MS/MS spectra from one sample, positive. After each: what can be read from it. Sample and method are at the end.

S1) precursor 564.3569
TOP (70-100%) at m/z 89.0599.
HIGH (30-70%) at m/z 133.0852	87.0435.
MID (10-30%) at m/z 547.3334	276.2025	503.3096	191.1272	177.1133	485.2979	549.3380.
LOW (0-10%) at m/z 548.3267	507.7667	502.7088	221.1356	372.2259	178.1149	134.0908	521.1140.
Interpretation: C24H50O13, seen as [M+NH4]+; assigned to dodecaethylene glycol, OCCOCCOCCOCCOCCOCCOCCOCCOCCOCCOCCOCCO. Likely class: Organooxygen compounds. (p = 0.92). RT = 271 s.
Candidates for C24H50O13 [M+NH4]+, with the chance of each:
dodecaethylene glycol, OCCOCCOCCOCCOCCOCCOCCOCCOCCOCCOCCOCCO: 92%
none of these: 8%
Annotated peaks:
548.3267 C23H50NO13+ (loss of CH4)
547.3334 C24H51O13+ (loss of NH3)
485.2979 C22H45O11+ (loss of C2H9NO2)
191.1272 C9H19O4+
133.0852 C6H13O3+
89.0599 C4H9O2+
87.0435 C4H7O2+

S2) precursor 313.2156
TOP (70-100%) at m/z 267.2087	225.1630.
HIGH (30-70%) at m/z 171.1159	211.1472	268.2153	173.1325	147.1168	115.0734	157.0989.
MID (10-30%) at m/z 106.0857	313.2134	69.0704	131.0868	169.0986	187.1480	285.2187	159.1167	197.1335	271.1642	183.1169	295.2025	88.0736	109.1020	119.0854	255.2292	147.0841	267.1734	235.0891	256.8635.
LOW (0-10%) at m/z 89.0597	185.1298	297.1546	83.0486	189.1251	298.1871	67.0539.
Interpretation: Ion formula C21H29O2+; adduct and structure open. (p = 1.00). RT = 318 s.
Annotated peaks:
313.2134 precursor
267.2087 C20H27+ (loss of CH2O2)
267.1734 C19H23O+ (loss of C2H6O)
225.1630 C17H21+ (loss of C4H8O2)
211.1472 C16H19+
187.1480 C14H19+
183.1169 C14H15+
173.1325 C13H17+
171.1159 C13H15+
159.1167 C12H15+
147.1168 C11H15+
119.0854 C9H11+
109.1020 C8H13+
83.0486 C5H7O+
69.0704 C5H9+
67.0539 C5H7+

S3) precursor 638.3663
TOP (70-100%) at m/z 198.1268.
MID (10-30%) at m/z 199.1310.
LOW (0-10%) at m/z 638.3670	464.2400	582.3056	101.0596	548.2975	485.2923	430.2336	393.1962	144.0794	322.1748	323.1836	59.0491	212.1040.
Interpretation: Not annotated. RT = 388 s

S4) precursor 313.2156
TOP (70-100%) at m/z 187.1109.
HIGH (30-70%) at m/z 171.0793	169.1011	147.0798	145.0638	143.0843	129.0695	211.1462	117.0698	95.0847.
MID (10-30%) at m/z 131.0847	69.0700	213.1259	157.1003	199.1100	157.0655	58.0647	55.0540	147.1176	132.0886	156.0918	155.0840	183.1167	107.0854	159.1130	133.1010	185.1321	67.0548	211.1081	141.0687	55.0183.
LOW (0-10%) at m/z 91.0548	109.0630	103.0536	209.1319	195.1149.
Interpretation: Likely formula C21H28O2 ([M+H]+, ion C21H29O2+). (p = 0.90). RT = 366 s.
Annotated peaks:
213.1259 C15H17O+
209.1319 C16H17+
187.1109 C13H15O+
185.1321 C14H17+
183.1167 C14H15+
171.0793 C12H11O+
169.1011 C13H13+
157.1003 C12H13+
157.0655 C11H9O+
147.1176 C11H15+
147.0798 C10H11O+
145.0638 C10H9O+
143.0843 C11H11+
141.0687 C11H9+
133.1010 C10H13+
131.0847 C10H11+
129.0695 C10H9+
117.0698 C9H9+
107.0854 C8H11+
103.0536 C8H7+
95.0847 C7H11+
91.0548 C7H7+
69.0700 C5H9+
67.0548 C5H7+
55.0540 C4H7+
55.0183 C3H3O+

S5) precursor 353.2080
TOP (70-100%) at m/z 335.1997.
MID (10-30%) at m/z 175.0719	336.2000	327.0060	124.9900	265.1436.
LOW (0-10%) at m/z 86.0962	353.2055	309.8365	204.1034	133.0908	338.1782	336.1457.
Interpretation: Unknown. RT = 359 s

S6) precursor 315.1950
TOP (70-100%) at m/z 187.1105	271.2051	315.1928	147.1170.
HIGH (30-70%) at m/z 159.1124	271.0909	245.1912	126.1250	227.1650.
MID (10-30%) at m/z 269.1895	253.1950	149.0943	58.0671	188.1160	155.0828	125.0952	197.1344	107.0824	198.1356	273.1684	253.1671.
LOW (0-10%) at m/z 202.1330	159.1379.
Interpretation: Ion formula C20H27O3+; adduct and structure open. (p = 0.99). RT = 470 s.
Candidates, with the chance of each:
CC(C)c1ccc2c(c1)C(=O)CC1C(C)(C(=O)O)CCCC21C as [M+H]+: 11%
Potamogetonin, C=C1CCC2C3(C)CCCC2(C(=O)OC3)C1CCc1ccoc1 as [M+H]+: 4%
xeniolide-H, C=C1CCC2OC2(C)CCC2C1C(=O)OC2(C=CC=C(C)C)CO as [M+H-H2O]+: 4%
none of these: 81%
Annotated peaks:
315.1928 precursor
271.2051 C19H27O+ (loss of CO2)
269.1895 C19H25O+ (loss of CH2O2)
253.1950 C19H25+ (loss of CH2O3)
245.1912 C17H25O+ (loss of C3H2O2)
227.1650 C13H23O3+ (loss of C7H4)
187.1105 C13H15O+
147.1170 C11H15+
125.0952 C8H13O+

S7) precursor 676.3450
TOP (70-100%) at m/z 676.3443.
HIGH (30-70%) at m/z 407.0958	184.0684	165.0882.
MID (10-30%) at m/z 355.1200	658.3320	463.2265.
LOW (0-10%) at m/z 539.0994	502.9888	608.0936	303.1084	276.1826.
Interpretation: Formula C38H44F3N5O3 ([M+H]+), rings plus double bonds: 18. No structure assigned. RT = 264 s.
Annotated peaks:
676.3443 precursor
658.3320 C38H43F3N5O2+ (loss of H2O)
407.0958 C21H13F2N4O3+
303.1084 C17H14F3N2+
165.0882 C8H12F3+

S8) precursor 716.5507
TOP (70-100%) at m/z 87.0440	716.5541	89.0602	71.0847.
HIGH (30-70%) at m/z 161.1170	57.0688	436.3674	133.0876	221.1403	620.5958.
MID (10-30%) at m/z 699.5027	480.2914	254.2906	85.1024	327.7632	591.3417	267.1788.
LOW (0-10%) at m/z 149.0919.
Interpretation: Ion formula C36H78NO12+; adduct and structure open. (p = 1.00). RT = 511 s.
Annotated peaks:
716.5541 precursor
267.1788 C12H27O6+
221.1403 C13H19NO2+•
161.1170 C8H17O3+
89.0602 C4H9O2+
87.0440 C4H7O2+
71.0847 C5H11+
57.0688 C4H9+

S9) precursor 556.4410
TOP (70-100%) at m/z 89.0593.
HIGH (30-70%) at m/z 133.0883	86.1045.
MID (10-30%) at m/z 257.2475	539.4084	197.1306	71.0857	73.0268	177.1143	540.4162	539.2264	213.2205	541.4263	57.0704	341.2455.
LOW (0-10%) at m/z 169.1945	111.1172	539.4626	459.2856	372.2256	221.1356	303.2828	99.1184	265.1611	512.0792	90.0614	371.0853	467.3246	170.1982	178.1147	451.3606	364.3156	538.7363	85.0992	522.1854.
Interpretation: Ion formula C28H62NO9+; adduct and structure open. Likely class: Organooxygen compounds. (p = 1.00). RT = 454 s.
Annotated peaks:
257.2475 C16H33O2+
213.2205 C14H29O+
177.1143 C11H15NO+•
169.1945 C12H25+
111.1172 C8H15+
89.0593 C4H9O2+
71.0857 C5H11+
57.0704 C4H9+

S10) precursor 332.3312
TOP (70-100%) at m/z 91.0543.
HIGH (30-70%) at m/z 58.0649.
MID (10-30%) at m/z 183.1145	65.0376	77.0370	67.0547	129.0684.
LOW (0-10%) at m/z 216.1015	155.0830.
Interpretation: Ion formula C23H42N+; adduct and structure open. Likely class: Benzene and substituted derivatives. (p = 0.99). RT = 389 s.
Annotated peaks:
91.0543 C7H7+
67.0547 C5H7+
65.0376 C5H5+
58.0649 C3H8N+

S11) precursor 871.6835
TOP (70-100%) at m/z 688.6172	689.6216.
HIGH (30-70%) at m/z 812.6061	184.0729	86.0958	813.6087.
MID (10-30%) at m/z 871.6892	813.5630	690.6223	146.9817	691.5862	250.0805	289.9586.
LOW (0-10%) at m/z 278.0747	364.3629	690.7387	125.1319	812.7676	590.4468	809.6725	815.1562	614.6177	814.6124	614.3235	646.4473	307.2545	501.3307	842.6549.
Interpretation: Ion formula C47H97N2NaO8P+; adduct and structure open. This ion alone may not settle the call. (p = 0.91). RT = 567 s.
Annotated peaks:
871.6892 precursor
813.6087 C43H87N2NaO8P+ (loss of C4H10)
614.6177 C40H81NNaO+
278.0747 C8H18NNaO6P+
250.0805 C7H18NNaO5P+
146.9817 C2H5NaO4P+
125.1319 C9H17+
86.0958 C5H12N+

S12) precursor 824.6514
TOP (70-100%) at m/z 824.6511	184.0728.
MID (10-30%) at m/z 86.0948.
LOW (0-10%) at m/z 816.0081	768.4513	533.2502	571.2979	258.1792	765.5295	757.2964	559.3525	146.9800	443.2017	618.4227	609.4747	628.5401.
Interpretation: Likely formula C48H90NO7P ([M+H]+, ion C48H91NO7P+). Likely class: Glycerophospholipids. (p = 0.96). RT = 568 s.
Annotated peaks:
824.6511 precursor
184.0728 C5H15NO4P+

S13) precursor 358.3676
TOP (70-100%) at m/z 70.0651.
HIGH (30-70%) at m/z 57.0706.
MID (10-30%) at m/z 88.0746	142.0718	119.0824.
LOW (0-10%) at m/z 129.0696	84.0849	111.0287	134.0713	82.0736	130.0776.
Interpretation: Ion formula C22H48NO2+; adduct and structure open. (p = 1.00). RT = 403 s.
Annotated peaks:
57.0706 C4H9+

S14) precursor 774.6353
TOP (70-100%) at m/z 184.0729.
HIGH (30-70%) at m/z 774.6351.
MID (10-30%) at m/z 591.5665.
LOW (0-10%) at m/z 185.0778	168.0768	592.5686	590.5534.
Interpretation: Level 3: PC O-36:1 | C44H88NO7P | [M+H]+. RT = 573 s.
Annotated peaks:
774.6351 precursor
591.5665 C39H75O3+
184.0729 C5H15NO4P+

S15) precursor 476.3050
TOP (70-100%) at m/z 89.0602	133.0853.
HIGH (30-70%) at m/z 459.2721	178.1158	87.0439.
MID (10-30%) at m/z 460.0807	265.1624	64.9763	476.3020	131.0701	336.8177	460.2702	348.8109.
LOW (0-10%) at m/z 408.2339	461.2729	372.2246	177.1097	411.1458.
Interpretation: C20H42O11, seen as [M+NH4]+; assigned to decaethylene glycol, OCCOCCOCCOCCOCCOCCOCCOCCOCCOCCO. (p = 0.96). RT = 133 s.
Candidates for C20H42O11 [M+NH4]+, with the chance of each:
decaethylene glycol, OCCOCCOCCOCCOCCOCCOCCOCCOCCOCCO: 96%
none of these: 4%
Annotated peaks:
476.3020 precursor
372.2246 C15H34NO9+
133.0853 C6H13O3+
131.0701 C6H11O3+
89.0602 C4H9O2+
87.0439 C4H7O2+

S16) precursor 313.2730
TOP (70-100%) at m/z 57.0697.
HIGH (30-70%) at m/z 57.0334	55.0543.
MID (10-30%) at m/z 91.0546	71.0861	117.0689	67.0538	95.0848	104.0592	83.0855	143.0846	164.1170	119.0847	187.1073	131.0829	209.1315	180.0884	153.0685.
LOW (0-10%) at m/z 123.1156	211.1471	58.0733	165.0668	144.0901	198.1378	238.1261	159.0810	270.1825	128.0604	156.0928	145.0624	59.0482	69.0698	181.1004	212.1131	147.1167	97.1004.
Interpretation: Ion formula C19H37O3+; adduct and structure open. (p = 0.98). RT = 517 s.
Annotated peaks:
147.1167 C11H15+
119.0847 C9H11+
117.0689 C9H9+
97.1004 C7H13+
95.0848 C7H11+
91.0546 C7H7+
83.0855 C6H11+
71.0861 C5H11+
69.0698 C5H9+
67.0538 C5H7+
59.0482 C3H7O+
57.0697 C4H9+
57.0334 C3H5O+
55.0543 C4H7+

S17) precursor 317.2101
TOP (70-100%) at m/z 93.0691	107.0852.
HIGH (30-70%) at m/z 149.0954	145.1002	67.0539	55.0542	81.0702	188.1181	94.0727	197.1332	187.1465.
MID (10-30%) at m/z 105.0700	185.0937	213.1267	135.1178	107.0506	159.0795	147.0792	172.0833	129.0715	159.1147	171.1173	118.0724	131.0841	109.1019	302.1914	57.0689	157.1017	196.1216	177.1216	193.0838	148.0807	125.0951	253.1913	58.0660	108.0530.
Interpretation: Ion formula C20H29O3+; adduct and structure open. (p = 0.97). RT = 358 s.
Annotated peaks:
213.1267 C15H17O+
197.1332 C15H17+
188.1181 C13H16O+•
171.1173 C13H15+
159.0795 C11H11O+
157.1017 C12H13+
149.0954 C10H13O+
147.0792 C10H11O+
145.1002 C11H13+
125.0951 C8H13O+
109.1019 C8H13+
107.0852 C8H11+
105.0700 C8H9+
93.0691 C7H9+
81.0702 C6H9+
67.0539 C5H7+
57.0689 C4H9+
55.0542 C4H7+

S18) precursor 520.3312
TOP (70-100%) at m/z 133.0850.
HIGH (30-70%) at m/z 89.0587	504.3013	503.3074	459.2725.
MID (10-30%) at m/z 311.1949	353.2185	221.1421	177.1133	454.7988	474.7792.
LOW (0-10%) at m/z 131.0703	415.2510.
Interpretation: Ion formula C22H50NO12+; adduct and structure open. Likely class: Organooxygen compounds. (p = 1.00). RT = 132 s.
Annotated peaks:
504.3013 C21H46NO12+ (loss of CH4)
503.3074 C22H47O12+ (loss of NH3)
415.2510 C18H39O10+
221.1421 C13H19NO2+•
133.0850 C6H13O3+
131.0703 C6H11O3+
89.0587 C4H9O2+

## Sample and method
Organism or sample type: Tolypocladium inflatum
Acquired on: 6545 Q-TOF LC/MS
Preparation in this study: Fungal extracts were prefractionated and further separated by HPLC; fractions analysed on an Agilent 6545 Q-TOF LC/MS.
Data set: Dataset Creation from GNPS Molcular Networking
